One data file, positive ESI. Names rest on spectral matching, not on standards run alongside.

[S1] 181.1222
strong (>30%): 181.1223 [C11H17O2+ (precursor)]
medium (5-30%): 163.1118 [C11H15O+] 135.1168 [C10H15+] 107.0854 [C8H11+]
weak (<5%): 121.1011 [C9H13+] 139.0753 [C8H11O2+] 145.1011 [C11H13+] 95.0853 [C7H11+] 125.0597 [C7H9O2+] 93.0697 [C7H9+] 123.0805 [C8H11O+] 121.0648 153.1276 [C10H17O+] 166.0776 81.0696 [C6H9+] 137.1326 [C10H17+] 119.0854 [C9H11+] 135.0806
Which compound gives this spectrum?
[M+H]+ of Dihydroactinidiolide (C11H16O2); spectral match. C1CCC(C)(C)C2=CC(=O)OC12C. Retention time: 714 s.

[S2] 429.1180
strong (>30%): 149.0234 [C8H5O3+] 341.0658 [C18H13O7+] 385.0920 [C20H17O8+] 193.0496 [C10H9O4+] 359.0763 [C18H15O8+]
medium (5-30%): 429.1167 [C22H21O9+ (precursor)] 175.0389 [C10H7O3+]
weak (<5%): 219.0652
What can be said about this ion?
Composition C22H21O9+; not identified further. Estimated probability 0.99. Retention time: 716 s.

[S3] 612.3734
strong (>30%): 286.1651 [C14H24NO5+] 165.0910 [C10H13O2+] 95.0853 [C7H11+] 121.1011 [C9H13+] 109.1011 [C8H13+] 107.0853 [C8H11+] 119.0855 [C9H11+] 316.1763 84.0441 [C4H6NO+] 96.0442 [C5H6NO+] 194.1173 [C11H16NO2+] 212.1286 [C11H18NO3+]
medium (5-30%): 156.1020 [C8H14NO2+] 155.0701 [C8H11O3+] 520.3641 [C30H50NO6+] 268.1541 [C14H22NO4+] 109.0645 [C7H9O+] 159.1169 [C12H15+]
Which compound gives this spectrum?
Tentative composition C32H54NO10+. Estimated probability 0.88. Retention time: 719 s.

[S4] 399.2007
strong (>30%): 149.0234 [C8H5O3+] 323.1490 [C17H23O6+] 207.0653 [C11H11O4+]
medium (5-30%): 189.0547 [C11H9O3+] 247.0964
weak (<5%): 59.0491 [C3H7O+] 265.1043
Best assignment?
C20H31O8+; most likely C20H30O8 as [M+H]+. No structure assigned. Estimated probability 0.90. Retention time: 726 s.
Candidates for C20H30O8 [M+H]+, with the chance of each: bis[2-(2-hydroxypropoxy)propyl] benzene-1,4-dicarboxylate, CC(O)COC(C)COC(=O)c1ccc(C(=O)OCC(C)OCC(C)O)cc1: 21% | CC(O)COCC(C)OC(=O)c1ccc(C(=O)OC(C)COCC(C)O)cc1: 8% | bis[3-(3-hydroxypropoxy)propyl] benzene-1,4-dicarboxylate, O=C(OCCCOCCCO)c1ccc(C(=O)OCCCOCCCO)cc1: 6% | bis[3-(3-hydroxypropoxy)propyl] benzene-1,3-dicarboxylate, O=C(OCCCOCCCO)c1cccc(C(=O)OCCCOCCCO)c1: 5% | not listed: 60%

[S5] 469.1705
strong (>30%): 193.0495 [C10H9O4+] 149.0233 [C8H5O3+]
medium (5-30%): 189.0544 [C11H9O3+] 295.1176 [C15H19O6+] 255.0859 [C12H15O6+] 157.0497 [C7H9O4+] 99.0075 [C4H3O3+] 233.0808 [C13H13O4+] 207.0650 [C11H11O4+] 393.1177 [C19H21O9+] 143.0338 [C6H7O4+] 59.0489 [C3H7O+]
weak (<5%): 309.1311
Annotation?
C22H29O11+; most likely C22H28O11 as [M+H]+. No structure assigned. Estimated probability 0.84. Retention time: 729 s.

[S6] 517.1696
strong (>30%): 149.0232 [C8H5O3+] 385.0915 [C20H17O8+] 341.0653 [C18H13O7+] 193.0493 [C10H9O4+] 359.0753 [C18H15O8+]
medium (5-30%): 429.1165 [C22H21O9+] 175.0379 [C10H7O3+] 191.0692 [C11H11O3+]
weak (<5%): 219.0648 [C12H11O4+] 121.1003 [C9H13+] 133.1004 [C10H13+]
Identity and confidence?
C26H29O11+; most likely C26H28O11 as [M+H]+. No structure assigned. Class: Carboxylic acids and derivatives. Estimated probability 0.90. Retention time: 733 s.
Candidates for C26H28O11 [M+H]+, with the chance of each: O=C1OCCOCCOCCOC(=O)c2ccc(cc2)C(=O)OCCOCCOC(=O)c2ccc1cc2 (in silico): 9% | O=C1OCCOCCOCCOCCOC(=O)c2ccc(cc2)C(=O)OCCOC(=O)c2ccc1cc2 (in silico): 3% | not listed: 88%

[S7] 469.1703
strong (>30%): 193.0497 [C10H9O4+] 149.0234 [C8H5O3+] 295.1179 [C15H19O6+]
medium (5-30%): 189.0547 [C11H9O3+] 157.0496 [C7H9O4+] 255.0863 [C12H15O6+] 99.0075 [C4H3O3+] 207.0653 [C11H11O4+] 233.0808 [C13H13O4+] 143.0339 [C6H7O4+]
weak (<5%): 59.0490 [C3H7O+] 133.0280 407.1354
Annotation?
C22H29O11+; most likely C22H28O11 as [M+H]+. No structure assigned. Estimated probability 0.85. Retention time: 736 s.

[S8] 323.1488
strong (>30%): 149.0234 [C8H5O3+] 207.0653 [C11H11O4+]
medium (5-30%): 189.0547 [C11H9O3+] 163.0391 [C9H7O3+] 323.1475 [C17H23O6+ (precursor)]
weak (<5%): 283.0806
What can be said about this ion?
Composition C17H23O6+; not identified further. Estimated probability 0.93. Retention time: 737 s.

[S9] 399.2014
strong (>30%): 149.0233 [C8H5O3+] 207.0652 [C11H11O4+] 323.1488 [C17H23O6+]
medium (5-30%): 189.0546 [C11H9O3+] 59.0490 [C3H7O+]
weak (<5%): 247.0961 163.0391 [C9H7O3+] 265.1063 [C14H17O5+]
Identity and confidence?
C20H31O8+; most likely C20H30O8 as [M+H]+. No structure assigned. Class: Benzene and substituted derivatives. Estimated probability 0.94. Retention time: 738 s.
Candidates for C20H30O8 [M+H]+, with the chance of each: bis[2-(2-hydroxypropoxy)propyl] benzene-1,4-dicarboxylate, CC(O)COC(C)COC(=O)c1ccc(C(=O)OCC(C)OCC(C)O)cc1: 21% | CC(O)COCC(C)OC(=O)c1ccc(C(=O)OC(C)COCC(C)O)cc1: 8% | bis[3-(3-hydroxypropoxy)propyl] benzene-1,4-dicarboxylate, O=C(OCCCOCCCO)c1ccc(C(=O)OCCCOCCCO)cc1: 6% | bis[3-(3-hydroxypropoxy)propyl] benzene-1,3-dicarboxylate, O=C(OCCCOCCCO)c1cccc(C(=O)OCCCOCCCO)c1: 5% | not listed: 60%

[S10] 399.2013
strong (>30%): 149.0235 [C8H5O3+] 207.0654 [C11H11O4+] 323.1491 [C17H23O6+]
medium (5-30%): 189.0548 [C11H9O3+] 59.0490 [C3H7O+] 163.0392 [C9H7O3+]
weak (<5%): 247.0968 265.1062 [C14H17O5+]
Identity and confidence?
C20H31O8+; most likely C20H30O8 as [M+H]+. No structure assigned. Class: Benzene and substituted derivatives. Estimated probability 0.94. Retention time: 740 s.
Candidates for C20H30O8 [M+H]+, with the chance of each: bis[2-(2-hydroxypropoxy)propyl] benzene-1,4-dicarboxylate, CC(O)COC(C)COC(=O)c1ccc(C(=O)OCC(C)OCC(C)O)cc1: 21% | CC(O)COCC(C)OC(=O)c1ccc(C(=O)OC(C)COCC(C)O)cc1: 8% | bis[3-(3-hydroxypropoxy)propyl] benzene-1,4-dicarboxylate, O=C(OCCCOCCCO)c1ccc(C(=O)OCCCOCCCO)cc1: 6% | bis[3-(3-hydroxypropoxy)propyl] benzene-1,3-dicarboxylate, O=C(OCCCOCCCO)c1cccc(C(=O)OCCCOCCCO)c1: 5% | not listed: 60%

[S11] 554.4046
strong (>30%): 312.2170 [C17H30NO4+] 518.3838 [C31H52NO5+] 156.1020 [C8H14NO2+] 536.3945 [C31H54NO6+] 554.4058 [C31H56NO7+ (precursor)] 462.3581 [C28H48NO4+] 444.3474 [C28H46NO3+] 238.1802 [C14H24NO2+] 294.2067 [C17H28NO3+] 500.3734 [C31H50NO4+]
medium (5-30%): 480.3684 [C28H50NO5+] 284.2227 [C16H30NO3+] 519.3878 537.3978 95.0853 [C7H11+] 266.2115 [C16H28NO2+] 313.2202 324.2533 [C19H34NO3+]
Which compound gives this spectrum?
Composition C31H56NO7+; not identified further. Estimated probability 0.91. Retention time: 744 s.

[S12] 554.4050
strong (>30%): 312.2170 [C17H30NO4+] 156.1019 [C8H14NO2+] 518.3839 [C31H52NO5+] 536.3944 [C31H54NO6+] 462.3577 [C28H48NO4+] 554.4053 [C31H56NO7+ (precursor)] 238.1801 [C14H24NO2+] 444.3473 [C28H46NO3+] 294.2063 [C17H28NO3+]
medium (5-30%): 500.3737 [C31H50NO4+] 519.3870 480.3683 [C28H50NO5+] 537.3972 284.2220 [C16H30NO3+] 95.0853 [C7H11+] 463.3617 313.2206 266.2114 [C16H28NO2+]
Identity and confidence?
Composition C31H56NO7+; not identified further. Estimated probability 0.91. Retention time: 745 s.

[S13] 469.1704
strong (>30%): 193.0495 [C10H9O4+] 149.0233 [C8H5O3+] 157.0495 [C7H9O4+] 295.1174 [C15H19O6+] 99.0075 [C4H3O3+] 255.0863 [C12H15O6+] 189.0546 [C11H9O3+]
medium (5-30%): 207.0653 [C11H11O4+] 233.0805 [C13H13O4+] 133.0287 [C8H5O2+]
weak (<5%): 407.1298 469.1713 [C22H29O11+ (precursor)] 153.0148 135.0794
Which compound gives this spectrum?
Composition C22H29O11+; not identified further. Estimated probability 0.92. Retention time: 746 s.

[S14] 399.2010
strong (>30%): 149.0233 [C8H5O3+] 207.0652 [C11H11O4+] 323.1485 [C17H23O6+]
medium (5-30%): 59.0490 [C3H7O+] 163.0390 [C9H7O3+] 189.0547 [C11H9O3+]
weak (<5%): 283.0810 [C13H15O7+] 323.1140
Which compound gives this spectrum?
C20H31O8+; most likely C20H30O8 as [M+H]+. No structure assigned. Class: Benzene and substituted derivatives. Estimated probability 0.94. Retention time: 748 s.
Candidates for C20H30O8 [M+H]+, with the chance of each: bis[2-(2-hydroxypropoxy)propyl] benzene-1,4-dicarboxylate, CC(O)COC(C)COC(=O)c1ccc(C(=O)OCC(C)OCC(C)O)cc1: 21% | CC(O)COCC(C)OC(=O)c1ccc(C(=O)OC(C)COCC(C)O)cc1: 8% | bis[3-(3-hydroxypropoxy)propyl] benzene-1,4-dicarboxylate, O=C(OCCCOCCCO)c1ccc(C(=O)OCCCOCCCO)cc1: 6% | bis[3-(3-hydroxypropoxy)propyl] benzene-1,3-dicarboxylate, O=C(OCCCOCCCO)c1cccc(C(=O)OCCCOCCCO)c1: 5% | not listed: 60%

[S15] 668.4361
strong (>30%): 88.0391 [C3H6NO2+] 298.2014 [C16H28NO4+] 121.1010 [C9H13+] 280.1906 [C16H26NO3+] 111.0802 [C7H11O+] 107.0853 [C8H11+] 155.1066 [C9H15O2+]
medium (5-30%): 175.1481 [C13H19+] 135.1168 [C10H15+] 167.1067 [C10H15O2+] 137.0957 [C9H13O+] 119.0855 [C9H11+] 133.1009 [C10H13+] 161.0961 [C11H13O+] 93.0697 [C7H9+] 238.1797 [C14H24NO2+] 211.1328 [C12H19O3+] 95.0854 [C7H11+]
What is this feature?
Tentative composition C36H62NO10+. Estimated probability 0.85. Retention time: 748 s.

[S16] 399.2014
strong (>30%): 149.0235 [C8H5O3+] 207.0654 [C11H11O4+] 323.1491 [C17H23O6+]
medium (5-30%): 59.0490 [C3H7O+] 163.0392 [C9H7O3+] 189.0550 [C11H9O3+]
weak (<5%): 283.0805 117.0911
Which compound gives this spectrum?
C20H31O8+; most likely C20H30O8 as [M+H]+. No structure assigned. Estimated probability 0.94. Retention time: 749 s.
Candidates for C20H30O8 [M+H]+, with the chance of each: bis[2-(2-hydroxypropoxy)propyl] benzene-1,4-dicarboxylate, CC(O)COC(C)COC(=O)c1ccc(C(=O)OCC(C)OCC(C)O)cc1: 21% | CC(O)COCC(C)OC(=O)c1ccc(C(=O)OC(C)COCC(C)O)cc1: 8% | bis[3-(3-hydroxypropoxy)propyl] benzene-1,4-dicarboxylate, O=C(OCCCOCCCO)c1ccc(C(=O)OCCCOCCCO)cc1: 6% | bis[3-(3-hydroxypropoxy)propyl] benzene-1,3-dicarboxylate, O=C(OCCCOCCCO)c1cccc(C(=O)OCCCOCCCO)c1: 5% | not listed: 60%

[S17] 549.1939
strong (>30%): 549.1924 [C25H34NaO12+ (precursor)] 323.1488 [C17H23O6+]
medium (5-30%): 227.0524 [C8H12NaO6+] 193.0495 [C10H9O4+] 217.0856 [C13H13O3+] 255.0858 [C12H15O6+] 363.1418 [C17H24NaO7+] 149.0229 [C8H5O3+] 433.1103 [C19H22NaO10+] 461.1396 335.1089 [C15H20NaO7+]
weak (<5%): 345.1293 261.1103 [C13H18NaO4+] 295.1137 69.0695 [C5H9+] 531.2698 161.0945 [C9H14NaO+] 129.0516 [C4H10NaO3+]
Which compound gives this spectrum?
C25H34NaO12+; most likely C25H34O12 as [M+Na]+. No structure assigned. Estimated probability 0.91. Retention time: 753 s.

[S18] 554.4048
strong (>30%): 312.2169 [C17H30NO4+] 518.3839 [C31H52NO5+] 156.1019 [C8H14NO2+] 536.3943 [C31H54NO6+] 462.3575 [C28H48NO4+] 554.4048 [C31H56NO7+ (precursor)] 238.1801 [C14H24NO2+] 444.3471 [C28H46NO3+] 294.2065 [C17H28NO3+] 500.3734 [C31H50NO4+]
medium (5-30%): 480.3680 [C28H50NO5+] 519.3866 95.0854 [C7H11+] 284.2218 [C16H30NO3+] 537.3969 266.2115 [C16H28NO2+] 313.2202 445.3520
What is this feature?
Composition C31H56NO7+; not identified further. Estimated probability 0.91. Retention time: 754 s.

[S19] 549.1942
strong (>30%): 549.1931 [C25H34NaO12+ (precursor)] 323.1490 [C17H23O6+]
medium (5-30%): 193.0495 [C10H9O4+] 227.0527 [C8H12NaO6+] 217.0857 [C13H13O3+] 255.0860 [C12H15O6+] 433.1101 [C19H22NaO10+] 149.0236 [C8H5O3+] 363.1412 [C17H24NaO7+] 461.1411 [C21H26NaO10+] 335.1096 [C15H20NaO7+] 295.1165 [C15H19O6+]
weak (<5%): 69.0694 [C5H9+] 261.1107 345.1310 [C17H22NaO6+] 163.1109 [C11H15O+] 491.1530 277.0658
What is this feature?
C25H34NaO12+; most likely C25H34O12 as [M+Na]+. No structure assigned. Estimated probability 0.92. Retention time: 754 s.

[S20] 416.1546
strong (>30%): 163.0389 [C9H7O3+] 283.0811 [C13H15O7+]
medium (5-30%): 207.0650 [C11H11O4+] 117.0544 [C5H9O3+] 309.0969 [C15H17O7+] 149.0233 [C8H5O3+]
weak (<5%): 193.0494
What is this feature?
C18H26NO10+; most likely C18H22O10 as [M+NH4]+. No structure assigned. Estimated probability 0.99. Retention time: 759 s.

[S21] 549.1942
strong (>30%): 549.1927 [C25H34NaO12+ (precursor)] 323.1484 [C17H23O6+]
medium (5-30%): 227.0522 [C8H12NaO6+] 193.0492 [C10H9O4+] 255.0856 [C12H15O6+] 217.0853 [C13H13O3+] 461.1409 [C21H26NaO10+] 149.0229 [C8H5O3+]
weak (<5%): 363.1420 [C17H24NaO7+] 463.1204 [C20H24NaO11+] 261.1113 [C15H17O4+] 295.1155 [C13H20NaO6+] 324.1525 345.1286 129.0516 [C4H10NaO3+] 104.1069 69.0696 [C5H9+] 277.0665
Best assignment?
C25H34NaO12+; most likely C25H34O12 as [M+Na]+. No structure assigned. Estimated probability 0.92. Retention time: 762 s.

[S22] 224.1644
strong (>30%): 224.1644 [C13H22NO2+ (precursor)] 206.1538 [C13H20NO+]
medium (5-30%): 164.1069 [C10H14NO+]
weak (<5%): 178.1222 [C11H16NO+] 152.1071
Which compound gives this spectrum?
C13H22NO2+; most likely C13H21NO2 as [M+H]+. No structure assigned. Estimated probability 0.86. Retention time: 762 s.

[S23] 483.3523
strong (>30%): 59.0489 [C3H7O+] 117.0908 [C6H13O2+]
medium (5-30%): 115.0749 [C6H11O2+] 147.0795
weak (<5%): 185.0957 57.0333 [C3H5O+] 121.0643 163.0747 175.1331 [C9H19O3+] 173.0956 153.0905 329.1562 99.0804 [C6H11O+] 119.0850 121.1009 133.1003
Annotation?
[M+H]+ of C24H50O9. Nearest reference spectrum PPG (8), CC(O)COC(C)COC(C)COC(C)COC(C)COC(C)COC(C)COC(C)CO; the fit is partial, so an isomer is as likely. Belongs to Organooxygen compounds. Retention time: 766 s.

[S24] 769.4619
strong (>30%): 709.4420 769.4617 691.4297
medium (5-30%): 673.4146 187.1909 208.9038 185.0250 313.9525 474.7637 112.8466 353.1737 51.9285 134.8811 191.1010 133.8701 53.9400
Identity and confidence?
No confident match or formula. Retention time: 769 s.

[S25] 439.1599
strong (>30%): 193.0495 [C10H9O4+] 279.1219 [C15H19O5+] 149.0233 [C8H5O3+]
medium (5-30%): 253.1061 [C13H17O5+] 143.0336 [C6H7O4+] 246.1121 290.1532 439.1599 [C21H27O10+ (precursor)] 161.0960 [C11H13O+] 109.1008 [C8H13+] 173.0955 [C12H13O+] 147.0803 [C10H11O+] 336.1559
weak (<5%): 432.0000 203.1064 [C13H15O2+]
What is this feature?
C21H27O10+; most likely C21H26O10 as [M+H]+. No structure assigned. Estimated probability 0.76. Retention time: 777 s.

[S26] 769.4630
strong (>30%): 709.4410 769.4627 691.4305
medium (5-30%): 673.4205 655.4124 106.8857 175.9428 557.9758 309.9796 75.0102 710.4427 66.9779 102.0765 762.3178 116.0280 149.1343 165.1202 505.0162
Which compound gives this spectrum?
Unknown. Retention time: 778 s.

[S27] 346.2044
strong (>30%): 194.0843 [C7H16NO3S+] 176.0738 [C7H14NO2S+] 298.2010 [C16H28NO4+] 158.0633 [C7H12NOS+]
medium (5-30%): 128.0704 [C6H10NO2+] 110.0598 [C6H8NO+] 328.1936 [C17H30NO3S+] 159.0474 [C7H11O2S+] 346.2039 [C17H32NO4S+ (precursor)] 135.1166 [C10H15+] 280.1902 [C16H26NO3+]
weak (<5%): 129.0543 [C6H9O3+] 61.0105 [C2H5S+] 117.0368 254.2474 107.0856 93.0695
Best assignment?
Tentative composition C17H32NO4S+. Estimated probability 0.87. Retention time: 779 s.

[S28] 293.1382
strong (>30%): 253.1069 [C13H17O5+] 149.0232 [C8H5O3+] 293.1371 [C16H21O5+ (precursor)] 189.0546 [C11H9O3+]
medium (5-30%): 253.0724 167.0337 [C8H7O4+]
weak (<5%): 207.0652
Annotation?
Tentative composition C16H21O5+. Estimated probability 0.78. Retention time: 780 s.

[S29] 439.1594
strong (>30%): 149.0233 [C8H5O3+] 193.0494 [C10H9O4+] 377.1229 [C19H21O8+]
medium (5-30%): 255.0862 [C12H15O6+] 185.0808 [C9H13O4+] 69.0697 [C5H9+] 99.0074 [C4H3O3+] 217.0859 [C13H13O3+] 235.0962 [C13H15O4+]
weak (<5%): 133.0283 [C8H5O2+] 167.0337 [C8H7O4+] 143.0337
Which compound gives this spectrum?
Composition C21H27O10+; not identified further. Estimated probability 0.97. Retention time: 786 s.

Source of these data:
Source given for the study: environmental samples
Mass spectrometer: Q Exactive
Preparation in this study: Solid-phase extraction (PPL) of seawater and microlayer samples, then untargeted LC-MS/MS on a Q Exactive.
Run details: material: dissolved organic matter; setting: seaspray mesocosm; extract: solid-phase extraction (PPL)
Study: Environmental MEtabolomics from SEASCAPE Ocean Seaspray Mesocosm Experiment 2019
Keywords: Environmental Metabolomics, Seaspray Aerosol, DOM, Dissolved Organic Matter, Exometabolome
